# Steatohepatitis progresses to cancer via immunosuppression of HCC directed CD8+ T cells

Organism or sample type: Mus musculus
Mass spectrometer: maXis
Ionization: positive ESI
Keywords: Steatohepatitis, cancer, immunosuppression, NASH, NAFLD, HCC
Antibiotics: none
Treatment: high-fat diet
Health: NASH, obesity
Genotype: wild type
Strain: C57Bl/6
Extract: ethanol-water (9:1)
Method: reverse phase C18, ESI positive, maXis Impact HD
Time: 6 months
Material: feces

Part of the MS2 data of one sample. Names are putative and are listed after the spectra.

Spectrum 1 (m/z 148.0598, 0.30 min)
84.0206 : 0.01
84.0447 : 0.47 C4H6NO+ (loss of CH2O2 + H2O)
84.0804 : 0.08
85.0296 : 0.01
85.0475 : 0.01
85.0842 : 0.01
88.0401 : 0.04
90.0548 : 0.02
102.0545 : 0.26 C4H8NO2+ (loss of CH2O2)
102.0856 : 0.01
130.0490 : 0.56 C5H8NO3+ (loss of H2O)
130.0856 : 0.08
130.9764 : 0.01
131.0533 : 0.03
148.0600 : 1.00 C5H10NO4+ (precursor)
Spectrum 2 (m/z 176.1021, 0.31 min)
113.0705 : 0.24 C5H9N2O+ (loss of CH5NO2)
114.0547 : 0.05 C5H8NO2+ (loss of CH6N2O)
115.0872 : 0.04
116.0695 : 0.06 C5H10NO2+ (*CCCC(N)C(=O)O)
129.0667 : 0.01
130.0487 : 0.02
130.0962 : 0.02 C5H12N3O+ (loss of CH2O2)
141.0659 : 0.02 C6H9N2O2+ (loss of H2O + NH3)
142.0506 : 0.02
157.0602 : 0.01
158.0940 : 0.01
159.0759 : 1.00 C6H11N2O3+ (loss of NH3)
160.0800 : 0.04
176.1024 : 0.51 C6H14N3O3+ (precursor)
Spectrum 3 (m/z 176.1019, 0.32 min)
113.0701 : 0.19 C5H9N2O+ (loss of CH5NO2)
114.0546 : 0.03 C5H8NO2+ (loss of CH6N2O)
115.0861 : 0.04 C5H11N2O+ (loss of CH3NO2)
116.0701 : 0.05 C5H10NO2+ (*CCCC(N)C(=O)O)
130.0964 : 0.02 C5H12N3O+ (loss of CH2O2)
133.0967 : 0.03 C5H13N2O2+ (loss of HNCO)
142.0489 : 0.01
157.0609 : 0.02
158.0908 : 0.01
159.0750 : 1.00 C6H11N2O3+ (loss of NH3)
160.0793 : 0.07
176.1018 : 0.73 C6H14N3O3+ (precursor)
Spectrum 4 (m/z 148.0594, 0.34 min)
79.0872 : 0.01
84.0443 : 0.51 C4H6NO+ (loss of CH2O2 + H2O)
84.0807 : 0.07
85.0301 : 0.01
85.0462 : 0.01
85.0675 : 0.02
86.0324 : 0.01
88.0385 : 0.03 C3H6NO2+ (loss of C2H4O2)
101.1063 : 0.01
101.9569 : 0.01
102.0253 : 0.01
102.0546 : 0.29 C4H8NO2+ (loss of CH2O2)
102.0909 : 0.11
103.0563 : 0.02
103.0947 : 0.01
104.0535 : 0.03
106.0480 : 0.01
112.0772 : 0.01
126.0844 : 0.01
129.1041 : 0.02
130.0494 : 0.55 C5H8NO3+ (loss of H2O)
130.0873 : 0.12
130.9780 : 0.01
131.0140 : 0.02
131.0544 : 0.03
131.0877 : 0.01
133.0296 : 0.04
148.0594 : 1.00 C5H10NO4+ (precursor)
Spectrum 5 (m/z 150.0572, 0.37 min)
87.0266 : 0.01
102.0550 : 0.07 C4H8NO2+ (loss of CH4S)
103.0944 : 0.01
104.0523 : 0.38 C4H10NS+ (loss of CH2O2)
105.0548 : 0.01
133.0308 : 0.40 C5H9O2S+ (loss of NH3)
134.0336 : 0.02
150.0572 : 1.00 C5H12NO2S+ (precursor)
Spectrum 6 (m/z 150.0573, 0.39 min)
84.0437 : 0.01
87.0267 : 0.01
102.0544 : 0.08 C4H8NO2+ (loss of CH4S)
104.0525 : 0.49 C4H10NS+ (loss of CH2O2)
104.9989 : 0.01
105.0351 : 0.01
105.0537 : 0.02
133.0307 : 0.49 C5H9O2S+ (loss of NH3)
135.0277 : 0.01
150.0569 : 1.00 C5H12NO2S+ (precursor)
Spectrum 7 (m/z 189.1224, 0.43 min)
84.0447 : 0.03 C4H6NO+ (loss of C4H11NO2)
84.0817 : 0.05
87.0973 : 0.03
98.9736 : 0.03
110.0984 : 0.03
115.0014 : 0.03
116.0658 : 0.03
118.0582 : 0.03
118.0854 : 0.41 C5H12NO2+ (loss of C3H5NO)
125.0719 : 0.03
125.9854 : 0.05
126.0883 : 0.07
130.0499 : 0.06 C5H8NO3+ (loss of C3H9N)
130.0844 : 0.05
142.0310 : 0.06
143.1176 : 0.25 C7H15N2O+ (loss of CH2O2)
147.1127 : 0.05 C6H15N2O2+ (loss of C2H2O)
148.0578 : 0.06
153.1249 : 0.03
161.0544 : 0.03
161.1270 : 0.04 C7H17N2O2+ (loss of CO)
162.9695 : 0.04
170.0973 : 0.04
171.0973 : 0.04
172.0608 : 0.04
172.1151 : 0.03
175.1172 : 0.04
189.1225 : 1.00 C8H17N2O3+ (precursor)
Spectrum 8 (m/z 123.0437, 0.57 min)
95.0482 : 0.40 C6H7O+ (loss of CO)
95.0781 : 0.08
110.0137 : 0.08
123.0433 : 1.00 C7H7O2+ (precursor)
Spectrum 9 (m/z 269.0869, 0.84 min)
119.0339 : 0.02
136.0613 : 0.39 C7H8N2O+•
137.0450 : 1.00 C5H5N4O+ (*n1cnc2c(=O)nc[nH]c21)
138.0466 : 0.06
Spectrum 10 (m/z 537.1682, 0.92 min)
119.0269 : 0.02
129.1038 : 0.03
136.0610 : 0.14 C5H6N5+
137.0451 : 1.00 C5H5N4O+
138.0500 : 0.09
159.0275 : 0.06 C6H7O5+
173.0966 : 0.03
200.1063 : 0.03
204.0164 : 0.02
208.9714 : 0.04
240.1362 : 0.03
245.0172 : 0.02
246.1508 : 0.03
253.1385 : 0.04
256.0432 : 0.02
268.1073 : 0.07 C15H14N3O2+
269.0851 : 0.24
271.0837 : 0.03
272.1058 : 0.02
291.0663 : 0.11
310.0116 : 0.03
338.1226 : 0.04
347.0237 : 0.03
349.8224 : 0.02
352.0732 : 0.02
368.1457 : 0.02
447.2067 : 0.03
535.2535 : 0.04
Spectrum 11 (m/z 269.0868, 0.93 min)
136.0607 : 0.36 C4H10NO4+ (loss of C6H3N3O)
137.0450 : 1.00 C5H5N4O+ (*n1cnc2c(=O)nc[nH]c21)
138.0472 : 0.07
Spectrum 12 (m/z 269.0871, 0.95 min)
119.0356 : 0.02
136.0607 : 0.45 C4H10NO4+ (loss of C6H3N3O)
137.0449 : 1.00 C5H5N4O+ (*n1cnc2c(=O)nc[nH]c21)
138.0483 : 0.04
182.0791 : 0.01
Spectrum 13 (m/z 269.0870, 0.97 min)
119.0351 : 0.02
136.0610 : 0.53
137.0449 : 1.00 C5H5N4O+ (*n1cnc2c(=O)nc[nH]c21)
138.0481 : 0.07
182.0830 : 0.01
Spectrum 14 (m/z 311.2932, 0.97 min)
81.0716 : 0.14
83.0864 : 0.20
93.0704 : 0.08 C7H9+
95.0856 : 0.20 C7H11+
97.0632 : 0.14 C6H9O+
97.0998 : 0.09 C7H13+
111.0809 : 0.09 C7H11O+
111.1160 : 0.13 C8H15+
121.0998 : 0.13 C9H13+ (loss of C11H26O2)
123.1180 : 0.13
125.0934 : 0.07
125.1323 : 0.13 C9H17+ (loss of C11H22O2)
133.0978 : 0.10
135.1168 : 0.29 C10H15+ (loss of C10H24O2)
149.1293 : 0.13
163.1507 : 0.09
177.1621 : 0.13
245.2265 : 0.29 C18H29+ (loss of C2H10O2)
246.2243 : 0.11
247.2404 : 0.49 C18H31+ (loss of C2H8O2)
248.2413 : 0.07
263.2338 : 0.16 C18H31O+ (loss of C2H8O)
264.2402 : 0.14
265.2517 : 0.72 C18H33O+ (loss of C2H6O)
266.2558 : 0.19
285.2820 : 0.08
309.2725 : 0.19
311.2927 : 1.00 C20H39O2+ (precursor)
Spectrum 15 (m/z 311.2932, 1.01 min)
81.0709 : 0.07
83.0851 : 0.15 C6H11+
95.0850 : 0.11 C7H11+
97.0645 : 0.10 C6H9O+
97.1017 : 0.20 C7H13+
107.0865 : 0.12
109.1005 : 0.10 C8H13+
121.1013 : 0.16 C9H13+ (loss of C11H26O2)
123.1139 : 0.07
133.0968 : 0.07
135.1174 : 0.18
137.1254 : 0.07
147.1199 : 0.05
149.1321 : 0.09 C11H17+ (loss of C9H22O2)
151.1471 : 0.06 C11H19+ (loss of C9H20O2)
163.1467 : 0.09 C12H19+ (loss of C8H20O2)
165.1608 : 0.06
181.1597 : 0.07
191.1770 : 0.07
245.2235 : 0.13 C18H29+ (loss of C2H10O2)
246.2276 : 0.07
247.2408 : 0.49 C18H31+ (loss of C2H8O2)
263.2354 : 0.23 C18H31O+ (loss of C2H8O)
264.2381 : 0.09
265.2509 : 0.72 C18H33O+ (loss of C2H6O)
266.2548 : 0.11
309.2762 : 0.18
311.2942 : 1.00 C20H39O2+ (precursor)
Spectrum 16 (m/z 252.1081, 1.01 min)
111.0329 : 0.03
112.0277 : 0.03
117.0543 : 0.02
120.0786 : 0.16
123.9637 : 0.02
125.0902 : 0.02
129.0913 : 0.04 C7H13O2+ (loss of C3HN5O)
130.1044 : 0.02
136.0608 : 1.00 C5H6N5+ (loss of C5H8O3)
137.0654 : 0.10
138.0530 : 0.02
139.0620 : 0.03
143.9992 : 0.02
148.1190 : 0.04
165.0535 : 0.03
167.9176 : 0.03
179.0561 : 0.04 C7H7N4O2+ (loss of C3H7NO)
182.0786 : 0.10
185.9904 : 0.02
189.9700 : 0.02
196.9505 : 0.03
206.9871 : 0.02
209.0144 : 0.05
209.0858 : 0.03
230.9247 : 0.03
235.1253 : 0.03
240.0311 : 0.03
252.1063 : 0.20 C10H14N5O3+ (precursor)
Spectrum 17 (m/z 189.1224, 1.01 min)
84.0810 : 0.57 C5H10N+ (loss of C3H7NO3)
84.9622 : 0.12
86.0967 : 1.00 C5H12N+ (loss of C3H5NO3)
87.0577 : 0.07
87.0985 : 0.10
98.9763 : 0.12
101.1049 : 0.08
116.9897 : 0.13
125.9803 : 0.08
129.0990 : 0.08
131.0504 : 0.10
142.0019 : 0.10
143.0053 : 0.10
143.1164 : 0.10 C7H15N2O+ (loss of CH2O2)
144.9812 : 0.10
150.0849 : 0.08
159.9653 : 0.22
161.0908 : 0.08 C6H13N2O3+ (loss of C2H4)
164.1053 : 0.24
171.1142 : 0.08
175.1199 : 0.08
175.1400 : 0.08
178.9640 : 0.09
181.0017 : 0.15
183.0226 : 0.12
184.1150 : 0.08
184.9866 : 0.09
189.1222 : 0.94 C8H17N2O3+ (precursor)
Spectrum 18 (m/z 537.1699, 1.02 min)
81.0698 : 0.02
119.0306 : 0.02
136.0597 : 0.25 C4H10NO4+
137.0454 : 1.00 C5H5N4O+
138.0482 : 0.07
157.0779 : 0.02
171.7872 : 0.02
185.1261 : 0.02
195.0830 : 0.02
228.0671 : 0.02
268.0454 : 0.03
268.1013 : 0.30
269.0894 : 0.24
270.0855 : 0.02
272.0404 : 0.02
272.1068 : 0.04
283.1270 : 0.02
287.0918 : 0.02
291.0555 : 0.02
317.0175 : 0.02
383.1532 : 0.02
393.9869 : 0.02
413.6592 : 0.02
420.0886 : 0.02
451.2550 : 0.02
479.5270 : 0.02
516.9041 : 0.02
528.5836 : 0.02
Spectrum 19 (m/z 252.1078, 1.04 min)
80.0119 : 0.02
84.0782 : 0.03
96.0471 : 0.03
117.0566 : 0.03
120.0796 : 0.20 C8H10N+ (loss of C2H4N4O3)
121.0819 : 0.03
129.1045 : 0.05
130.0325 : 0.03
136.0605 : 1.00 C5H6N5+ (loss of C5H8O3)
137.0719 : 0.03
139.0043 : 0.02
139.0565 : 0.04
139.1478 : 0.03
141.1010 : 0.06 C7H13N2O+ (loss of C3HN3O2)
153.0523 : 0.03
171.0813 : 0.03
171.9513 : 0.03
182.0796 : 0.11
191.0271 : 0.02
192.1005 : 0.03
193.0733 : 0.02
200.1115 : 0.03
201.1221 : 0.02
207.1147 : 0.02
220.1285 : 0.02
227.9456 : 0.02
235.1210 : 0.04
252.1090 : 0.31 C10H14N5O3+ (precursor)
Spectrum 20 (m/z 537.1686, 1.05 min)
110.0335 : 0.01
114.0691 : 0.01
120.0357 : 0.01
136.0625 : 0.13 C7H8N2O+•
137.0450 : 1.00 C5H5N4O+
138.0452 : 0.07
139.0498 : 0.01
152.0516 : 0.01
174.0508 : 0.01
199.0370 : 0.01
211.0968 : 0.01
226.0686 : 0.01
252.0701 : 0.01
268.1026 : 0.33
269.0338 : 0.02
269.0860 : 0.34
270.0982 : 0.05 C13H12N5O2+
271.0394 : 0.01
279.1786 : 0.01
285.0228 : 0.01
364.0586 : 0.01
373.9284 : 0.01
374.1217 : 0.01
379.1476 : 0.01
479.9810 : 0.01
482.7054 : 0.02
516.1976 : 0.02
535.2456 : 0.03
Spectrum 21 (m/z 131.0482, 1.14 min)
84.9586 : 0.07
86.0958 : 0.06
90.0550 : 0.10
98.9731 : 0.05
103.0534 : 1.00 C8H7+ (loss of CO)
104.0590 : 0.06
110.9733 : 0.10
131.0477 : 0.37 C9H7O+ (precursor)
Spectrum 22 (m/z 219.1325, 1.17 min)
86.0959 : 0.15 C5H12N+ (loss of C4H7NO4)
98.9733 : 0.08
99.0406 : 0.02
100.0574 : 0.02
114.0870 : 0.02
116.9831 : 0.05
119.0889 : 0.03
120.0795 : 0.02 C8H10N+ (loss of CH9NO4)
132.1006 : 0.29 C6H14NO2+ (loss of C3H5NO2)
133.0885 : 0.02
133.1042 : 0.02
145.0145 : 0.02
149.1418 : 0.02
155.9753 : 0.03
157.0477 : 0.02
173.1275 : 0.27 C8H17N2O2+ (loss of CH2O2)
174.1341 : 0.02
174.9754 : 0.02
176.0385 : 0.02
177.0120 : 0.04
184.0638 : 0.02
190.0334 : 0.02
191.9711 : 0.02
195.0176 : 0.08
201.1238 : 0.09 C9H17N2O3+ (loss of H2O)
202.1195 : 0.02
209.0436 : 0.02
219.1329 : 1.00 C9H19N2O4+ (precursor)

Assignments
1 (148.0598): glutamic acid, NC(CCC(=O)O)C(=O)O; C5H9NO4, [M+H]+. No standard was run. Class: Carboxylic acids and derivatives.
Candidates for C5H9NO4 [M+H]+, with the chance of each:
- glutamic acid, NC(CCC(=O)O)C(=O)O, p=93%
- none of these, p=7%
2 (176.1021): Level 2: Citrulline | C6H13N3O3 | [M+H]+ | N=C(O)NCCCC(N)C(=O)O. Belongs to Organic acids and derivatives > Carboxylic acids and derivatives.
3 (176.1019): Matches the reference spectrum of Citrulline. Formula C6H13N3O3, ion [M+H]+, structure N=C(O)NCCCC(N)C(=O)O. (Organic acids and derivatives > Carboxylic acids and derivatives)
4 (148.0594): glutamic acid, NC(CCC(=O)O)C(=O)O; C5H9NO4, [M+H]+. No standard was run. Class: Carboxylic acids and derivatives.
Candidates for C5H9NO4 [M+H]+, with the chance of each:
- glutamic acid, NC(CCC(=O)O)C(=O)O, p=92%
- none of these, p=8%
5 (150.0572): Methionine, CSCCC(N)C(=O)O; C5H11NO2S, [M+H]+. No standard was run. Class: Carboxylic acids and derivatives.
Candidates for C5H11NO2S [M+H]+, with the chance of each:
- Methionine, CSCCC(N)C(=O)O, p=91%
- none of these, p=9%
6 (150.0573): Methionine, CSCCC(N)C(=O)O; C5H11NO2S, [M+H]+. No standard was run. Class: Carboxylic acids and derivatives.
Candidates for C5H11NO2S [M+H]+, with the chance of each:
- Methionine, CSCCC(N)C(=O)O, p=91%
- none of these, p=9%
7 (189.1224): Ion C8H17N2O3+, likely [M+H]+ of C8H16N2O3; structure open.
Candidates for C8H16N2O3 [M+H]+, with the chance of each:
- 2-(3-aminopropanoylamino)-3-methylbutanoic acid, CC(C)C(NC(=O)CCN)C(=O)O, p=9%
- Ala-Val, CC(N)C(=O)NC(C(=O)O)C(C)C, p=8%
- none of these, p=83%
8 (123.0437): Ion C7H7O2+, likely [M+H]+ of C7H6O2; structure open.
Candidates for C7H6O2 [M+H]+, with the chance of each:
- 4-hydroxybenzaldehyde, O=Cc1ccc(O)cc1, p=36%
- none of these, p=64%
9 (269.0869): Inosine, O=c1nc[nH]c2c1ncn2C1OC(CO)C(O)C1O; C10H12N4O5, [M+H]+. No standard was run. Class: Purine nucleosides.
Candidates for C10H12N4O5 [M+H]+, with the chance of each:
- Inosine, O=c1nc[nH]c2c1ncn2C1OC(CO)C(O)C1O, p=91%
- none of these, p=9%
10 (537.1682): Composition C20H25N8O10+; not identified further. Class: Purine nucleosides.
Candidates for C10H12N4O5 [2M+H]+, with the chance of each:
- Inosine, O=c1nc[nH]c2c1ncn2C1OC(CO)C(O)C1O, p=30%
- none of these, p=70%
11 (269.0868): Inosine, O=c1nc[nH]c2c1ncn2C1OC(CO)C(O)C1O; C10H12N4O5, [M+H]+. No standard was run. Class: Purine nucleosides.
Candidates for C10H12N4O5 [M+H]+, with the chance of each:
- Inosine, O=c1nc[nH]c2c1ncn2C1OC(CO)C(O)C1O, p=91%
- none of these, p=9%
12 (269.0871): Inosine, O=c1nc[nH]c2c1ncn2C1OC(CO)C(O)C1O; C10H12N4O5, [M+H]+. No standard was run. Class: Purine nucleosides.
Candidates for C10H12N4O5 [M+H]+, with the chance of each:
- Inosine, O=c1nc[nH]c2c1ncn2C1OC(CO)C(O)C1O, p=91%
- none of these, p=9%
13 (269.0870): Inosine, O=c1nc[nH]c2c1ncn2C1OC(CO)C(O)C1O; C10H12N4O5, [M+H]+. No standard was run. Class: Purine nucleosides.
Candidates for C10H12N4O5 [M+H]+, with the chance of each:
- Inosine, O=c1nc[nH]c2c1ncn2C1OC(CO)C(O)C1O, p=91%
- none of these, p=9%
14 (311.2932): Ion C20H39O2+, likely [M+H]+ of C20H38O2; structure open. Class: Fatty Acyls.
15 (311.2932): [M+H]+ of FA 18:1 ethyl ester, C20H38O2.
16 (252.1081): Ion C10H14N5O3+, likely [M+H]+ of C10H13N5O3; structure open.
Candidates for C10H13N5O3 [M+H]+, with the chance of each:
- cordycepin, Nc1ncnc2c1ncn2C1OC(CO)CC1O, p=30%
- Deoxyadenosine, Nc1ncnc2c1ncn2C1CC(O)C(CO)O1, p=6%
- 5'-deoxyadenosine, CC1OC(n2cnc3c(N)ncnc32)C(O)C1O, p=4%
- none of these, p=60%
17 (189.1224): Ion C8H17N2O3+, likely [M+H]+ of C8H16N2O3; structure open. Class: Carboxylic acids and derivatives.
18 (537.1699): Composition C20H25N8O10+; not identified further. Class: Purine nucleosides.
Candidates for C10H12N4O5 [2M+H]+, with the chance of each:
- Inosine, O=c1nc[nH]c2c1ncn2C1OC(CO)C(O)C1O, p=30%
- none of these, p=70%
19 (252.1078): Ion C10H14N5O3+, likely [M+H]+ of C10H13N5O3; structure open.
Candidates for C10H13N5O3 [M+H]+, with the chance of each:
- cordycepin, Nc1ncnc2c1ncn2C1OC(CO)CC1O, p=30%
- Deoxyadenosine, Nc1ncnc2c1ncn2C1CC(O)C(CO)O1, p=6%
- 5'-deoxyadenosine, CC1OC(n2cnc3c(N)ncnc32)C(O)C1O, p=4%
- none of these, p=60%
20 (537.1686): Composition C20H25N8O10+; not identified further. Class: Purine nucleosides.
Candidates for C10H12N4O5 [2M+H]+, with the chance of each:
- Inosine, O=c1nc[nH]c2c1ncn2C1OC(CO)C(O)C1O, p=30%
- none of these, p=70%
21 (131.0482): Composition C9H7O+; not identified further.
Candidates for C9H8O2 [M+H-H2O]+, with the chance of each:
- Cinnamic acid, O=C(O)C=Cc1ccccc1, p=30%
- none of these, p=70%
22 (219.1325): Ion C9H19N2O4+, likely [M+H]+ of C9H18N2O4; structure open. Class: Carboxylic acids and derivatives.
Candidates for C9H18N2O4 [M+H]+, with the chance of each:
- Serylleucine, CC(C)CC(NC(=O)C(N)CO)C(=O)O, p=33%
- Ser-Ile, CCC(C)C(NC(=O)C(N)CO)C(=O)O, p=9%
- none of these, p=58%
